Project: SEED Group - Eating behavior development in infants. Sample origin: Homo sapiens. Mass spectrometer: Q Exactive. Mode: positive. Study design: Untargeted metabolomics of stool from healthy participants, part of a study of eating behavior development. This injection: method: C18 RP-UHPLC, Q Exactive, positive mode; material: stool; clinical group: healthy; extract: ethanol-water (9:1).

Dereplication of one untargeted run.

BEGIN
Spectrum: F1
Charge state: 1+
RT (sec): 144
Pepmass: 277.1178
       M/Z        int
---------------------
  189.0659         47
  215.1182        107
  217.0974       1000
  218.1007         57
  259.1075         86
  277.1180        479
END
C14H17N2O4+; most likely C14H16N2O4 as [M+H]+. No structure assigned. (p = 0.91).
Chance of each structure for C14H16N2O4 [M+H]+: O=C(O)CC1Nc2c(O)cccc2C(=O)N2CCCC12 (in silico), p=14%; something else, p=86%
Fragment ions: m/z 189.0659 C10H9N2O2+ (C4H8O2 lost); m/z 215.1182 C13H15N2O+ (CH2O3 lost); m/z 217.0974 C12H13N2O2+ (C2H4O2 lost); m/z 259.1075 C14H15N2O3+ (H2O lost); m/z 277.1180 precursor

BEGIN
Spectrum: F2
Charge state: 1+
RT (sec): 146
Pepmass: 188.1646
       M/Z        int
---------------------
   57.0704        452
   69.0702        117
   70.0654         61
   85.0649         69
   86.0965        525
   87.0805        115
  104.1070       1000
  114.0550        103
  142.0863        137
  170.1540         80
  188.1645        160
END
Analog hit: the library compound | CCCCC(=O)NC(CC(C)C)C(=O)O | [M+H]+ | delta -27.9949 | -CO. Likely C10H21NO2, observed as [M+H]+. The scaffold is a hypothesis.
Fragment ions: m/z 57.0704 C4H9+; m/z 69.0702 C5H9+; m/z 85.0649 C5H9O+; m/z 86.0965 C5H12N+; m/z 104.1070 C5H14NO+ (C5H8O lost); m/z 170.1540 C10H20NO+ (H2O lost); m/z 188.1645 precursor

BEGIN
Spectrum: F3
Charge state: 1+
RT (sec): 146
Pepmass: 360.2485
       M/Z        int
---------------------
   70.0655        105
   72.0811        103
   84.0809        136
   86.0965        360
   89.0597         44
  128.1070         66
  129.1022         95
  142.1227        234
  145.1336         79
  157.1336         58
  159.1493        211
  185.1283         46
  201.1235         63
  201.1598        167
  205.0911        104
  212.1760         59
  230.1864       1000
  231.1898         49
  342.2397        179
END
C17H34N3O5+; most likely C17H33N3O5 as [M+H]+. No structure assigned. Class: Carboxylic acids and derivatives. (p = 0.99).
Chance of each structure for C17H33N3O5 [M+H]+: CCC(=O)NCCCCCNC(=O)CCNC(=O)C(O)C(C)(C)CO (in silico), p=19%; something else, p=81%
Fragment ions: m/z 70.0655 C4H8N+; m/z 72.0811 C4H10N+; m/z 84.0809 C5H10N+; m/z 86.0965 C5H12N+; m/z 128.1070 C7H14NO+; m/z 129.1022 C6H13N2O+; m/z 142.1227 C8H16NO+; m/z 145.1336 C7H17N2O+; m/z 157.1336 C8H17N2O+; m/z 159.1493 C8H19N2O+; m/z 185.1283 C9H17N2O2+; m/z 201.1235 C9H17N2O3+; m/z 201.1598 C10H21N2O2+; m/z 212.1760 C11H22N3O+; m/z 230.1864 C11H24N3O2+; m/z 342.2397 C17H32N3O4+ (H2O lost)

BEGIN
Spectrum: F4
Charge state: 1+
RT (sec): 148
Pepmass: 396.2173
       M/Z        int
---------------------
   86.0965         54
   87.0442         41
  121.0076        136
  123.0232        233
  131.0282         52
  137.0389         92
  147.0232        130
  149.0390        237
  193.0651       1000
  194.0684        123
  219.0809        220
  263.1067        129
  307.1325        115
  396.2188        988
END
Unknown.

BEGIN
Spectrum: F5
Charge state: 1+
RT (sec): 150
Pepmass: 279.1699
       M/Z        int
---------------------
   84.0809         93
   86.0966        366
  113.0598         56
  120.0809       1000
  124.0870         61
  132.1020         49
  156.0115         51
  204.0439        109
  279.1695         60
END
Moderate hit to H-Phe-Leu-OH, CC(C)CC(NC(=O)C(N)Cc1ccccc1)C(=O)O; C15H22N2O3 as [M+H]+. The formula is firmer than the structure. Alternative with the same formula: Phenylalanylisoleucine (CCC(C)C(NC(=O)C(N)Cc1ccccc1)C(=O)O).
Fragment ions: m/z 84.0809 C5H10N+; m/z 86.0966 C5H12N+; m/z 120.0809 C8H10N+; m/z 132.1020 C6H14NO2+; m/z 279.1695 precursor

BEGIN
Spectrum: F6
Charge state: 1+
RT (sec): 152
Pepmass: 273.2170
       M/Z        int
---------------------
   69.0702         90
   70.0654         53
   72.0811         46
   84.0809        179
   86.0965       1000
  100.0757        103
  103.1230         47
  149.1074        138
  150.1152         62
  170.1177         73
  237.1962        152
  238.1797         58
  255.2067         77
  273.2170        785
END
C14H29N2O3+; most likely C14H28N2O3 as [M+H]+. No structure assigned. Class: Fatty Acyls. (p = 0.95).
Chance of each structure for C14H28N2O3 [M+H]+: NCCCCCNC(=O)CCCCCCCC(=O)O (in silico), p=20%; something else, p=80%
Fragment ions: m/z 69.0702 C5H9+; m/z 70.0654 C4H8N+; m/z 72.0811 C4H10N+; m/z 84.0809 C5H10N+; m/z 86.0965 C5H12N+; m/z 100.0757 C5H10NO+; m/z 103.1230 C5H15N2+; m/z 149.1074 C9H13N2+; m/z 170.1177 C9H16NO2+; m/z 237.1962 C14H25N2O+ (2 H2O lost); m/z 238.1797 C14H24NO2+ (H2O + NH3 lost); m/z 255.2067 C14H27N2O2+ (H2O lost); m/z 273.2170 precursor

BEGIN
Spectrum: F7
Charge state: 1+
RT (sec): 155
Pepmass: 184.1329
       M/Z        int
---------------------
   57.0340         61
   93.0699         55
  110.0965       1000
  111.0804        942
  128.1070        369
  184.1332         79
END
Ion formula C10H18NO2+; adduct and structure open. (p = 0.99).
Fragment ions: m/z 57.0340 C3H5O+; m/z 93.0699 C7H9+ (C3H9NO2 lost); m/z 110.0965 C7H12N+ (C3H6O2 lost); m/z 111.0804 C7H11O+ (C3H7NO lost); m/z 128.1070 C7H14NO+ (C3H4O lost); m/z 184.1332 precursor

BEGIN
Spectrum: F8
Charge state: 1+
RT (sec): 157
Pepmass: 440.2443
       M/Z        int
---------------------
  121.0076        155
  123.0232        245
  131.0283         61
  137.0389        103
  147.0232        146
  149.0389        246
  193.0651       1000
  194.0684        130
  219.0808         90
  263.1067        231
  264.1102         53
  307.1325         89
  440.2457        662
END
Unknown.

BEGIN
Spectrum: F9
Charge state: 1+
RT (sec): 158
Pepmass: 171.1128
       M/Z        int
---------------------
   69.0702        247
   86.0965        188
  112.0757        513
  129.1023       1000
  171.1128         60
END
Ion formula C8H15N2O2+; adduct and structure open. May be an in-source fragment. (p = 1.00).
Fragment ions: m/z 69.0702 C5H9+; m/z 86.0965 C5H12N+ (C3H3NO2 lost); m/z 112.0757 C6H10NO+ (C2H5NO lost); m/z 129.1023 C6H13N2O+ (C2H2O lost); m/z 171.1128 precursor

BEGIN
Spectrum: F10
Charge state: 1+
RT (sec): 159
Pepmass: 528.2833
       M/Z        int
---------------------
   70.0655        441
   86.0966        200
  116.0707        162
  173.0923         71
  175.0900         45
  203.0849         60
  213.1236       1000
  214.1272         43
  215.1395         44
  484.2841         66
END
C24H42N5O6S+; most likely C24H41N5O6S as [M+H]+. No structure assigned. (p = 0.96).
Chance of each structure for C24H41N5O6S [M+H]+: CCC(C)C(NC(=O)C(CCSC)NC(=O)C(C)N)C(=O)N1CCCC1C(=O)N1CCCC1C(=O)O (in silico), p=7%; CSCCC(NC(=O)C(C)N)C(=O)NC(CC(C)C)C(=O)N1CCCC1C(=O)N1CCCC1C(=O)O (in silico), p=5%; something else, p=88%
Fragment ions: m/z 70.0655 C4H8N+; m/z 86.0966 C5H12N+; m/z 116.0707 C5H10NO2+; m/z 173.0923 C7H13N2O3+; m/z 175.0900 C7H15N2OS+; m/z 213.1236 C10H17N2O3+; m/z 215.1395 C10H19N2O3+

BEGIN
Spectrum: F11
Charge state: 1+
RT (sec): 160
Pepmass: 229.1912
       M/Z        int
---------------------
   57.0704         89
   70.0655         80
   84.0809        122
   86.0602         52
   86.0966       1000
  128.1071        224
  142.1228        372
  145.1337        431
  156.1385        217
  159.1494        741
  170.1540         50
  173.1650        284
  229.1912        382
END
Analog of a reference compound (CCC(=O)NCCCCCNC(C)=O); mass difference +28.0313, +C2H4. Likely C12H24N2O2, observed as [M+H]+. The link is tentative.
Fragment ions: m/z 70.0655 C4H8N+; m/z 84.0809 C5H10N+; m/z 86.0602 C4H8NO+; m/z 86.0966 C5H12N+; m/z 128.1071 C7H14NO+; m/z 142.1228 C8H16NO+ (C4H9NO lost); m/z 145.1337 C7H17N2O+ (C5H8O lost); m/z 156.1385 C9H18NO+ (C3H7NO lost); m/z 159.1494 C8H19N2O+ (C4H6O lost); m/z 170.1540 C10H20NO+ (C2H5NO lost); m/z 173.1650 C9H21N2O+ (C3H4O lost); m/z 229.1912 precursor

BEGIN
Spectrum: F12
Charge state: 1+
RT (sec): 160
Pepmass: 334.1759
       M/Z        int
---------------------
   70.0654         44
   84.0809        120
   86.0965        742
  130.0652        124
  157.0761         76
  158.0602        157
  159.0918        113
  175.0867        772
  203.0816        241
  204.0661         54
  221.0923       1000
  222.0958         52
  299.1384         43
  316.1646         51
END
C17H24N3O4+; most likely C17H23N3O4 as [M+H]+. No structure assigned. (p = 0.95).
Chance of each structure for C17H23N3O4 [M+H]+: CC(C)CC(N)C(=O)NC(CC1C(=O)Nc2ccccc21)C(=O)O (in silico), p=11%; something else, p=89%
Fragment ions: m/z 70.0654 C4H8N+; m/z 84.0809 C5H10N+; m/z 86.0965 C5H12N+; m/z 130.0652 C9H8N+; m/z 157.0761 C10H9N2+; m/z 158.0602 C10H8NO+; m/z 159.0918 C10H11N2+; m/z 175.0867 C10H11N2O+; m/z 203.0816 C11H11N2O2+; m/z 204.0661 C11H10NO3+; m/z 221.0923 C11H13N2O3+; m/z 299.1384 C17H19N2O3+ (H2O + NH3 lost); m/z 316.1646 C17H22N3O3+ (H2O lost)
